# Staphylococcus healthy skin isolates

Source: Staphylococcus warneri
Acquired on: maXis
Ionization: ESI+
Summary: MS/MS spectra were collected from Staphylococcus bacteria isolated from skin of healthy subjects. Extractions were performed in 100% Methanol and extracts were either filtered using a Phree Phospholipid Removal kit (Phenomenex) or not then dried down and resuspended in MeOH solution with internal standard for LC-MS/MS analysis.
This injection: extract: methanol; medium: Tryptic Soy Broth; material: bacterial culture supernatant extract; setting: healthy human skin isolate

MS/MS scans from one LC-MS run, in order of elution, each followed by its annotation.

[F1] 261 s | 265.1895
strong (>30%): 265.189 [C15H25N2O2+ precursor]
medium (5-30%): 247.182 [C15H23N2O+ (H2O lost)] 248.186
weak (<5%): 105.063 159.087 194.007 196.043 219.182 223.862 247.141
Assignment: Composition C15H25N2O2+; not identified further.

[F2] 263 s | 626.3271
strong (>30%): 183.150 [C10H19N2O+] 211.140 [C6H19N4O4+] 273.132 301.126 326.205 511.268
medium (5-30%): 188.041 206.055 [C9H8N3O3+] 512.253 [C26H34N5O6+] 626.332 [C31H44N7O7+ precursor]
Assignment: Likely formula C31H43N7O7 ([M+H]+, ion C31H44N7O7+).

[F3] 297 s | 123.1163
strong (>30%): 123.116 [C9H15+ precursor]
medium (5-30%): 81.071 [C6H9+ (C3H6 lost)] 95.089 105.029
Assignment: Composition C9H15+; not identified further.

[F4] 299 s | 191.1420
strong (>30%): 191.142 [C13H19O+ precursor]
medium (5-30%): 107.049 [C7H7O+ (C6H12 lost)] 135.079 [C9H11O+ (C4H8 lost)] 149.097 [C10H13O+ (C3H6 lost)]
weak (<5%): 95.041 121.067 136.082 150.095 162.105 189.065
Assignment: Composition C13H19O+; not identified further.

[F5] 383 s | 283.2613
strong (>30%): 213.179 247.241 [C18H31+ (2 H2O lost)] 265.252 [C18H33O+ (H2O lost)] 283.260 [C18H35O2+ precursor]
medium (5-30%): 95.085 [C7H11+] 139.153 149.131 [C11H17+] 167.141 181.150 266.254
Assignment: Composition C18H35O2+; not identified further.

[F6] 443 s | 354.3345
strong (>30%): 212.200 [C13H26NO+] 301.292 [C22H37+ (2 H2O + NH3 lost)] 319.298 [C22H39O+ (H2O + NH3 lost)] 336.327 [C22H42NO+ (H2O lost)] 337.322 354.336 [C22H44NO2+ precursor]
medium (5-30%): 97.100 [C7H13+] 228.191 320.303 331.302
Assignment: Composition C22H44NO2+; not identified further.

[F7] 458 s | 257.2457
strong (>30%): 257.245 [C16H33O2+ precursor]
weak (<5%): 85.101 [C6H13+] 89.060 101.057 103.075 [C5H11O2+] 109.101 [C8H13+] 117.093 131.104 135.117 [C10H15+] 215.200 [C13H27O2+ (C3H6 lost)]
Assignment: Likely formula C16H32O2 ([M+H]+, ion C16H33O2+). Likely class: Fatty Acyls.
Structure candidates for C16H32O2 [M+H]+, most likely first: Methyl pentadecanoate, CCCCCCCCCCCCCCC(=O)OC 0.47; something else 0.53

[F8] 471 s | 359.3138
strong (>30%): 267.266 [C18H35O+ (C3H8O3 lost)] 341.302 [C21H41O3+ (H2O lost)]
medium (5-30%): 95.085 [C7H11+] 97.101 [C7H13+] 109.101 [C8H13+] 137.132 [C10H17+] 268.270 285.276 [C18H37O2+ (C3H6O2 lost)] 342.305
weak (<5%): 359.310
Assignment: Composition C21H43O4+; not identified further. Likely class: Glycerolipids.
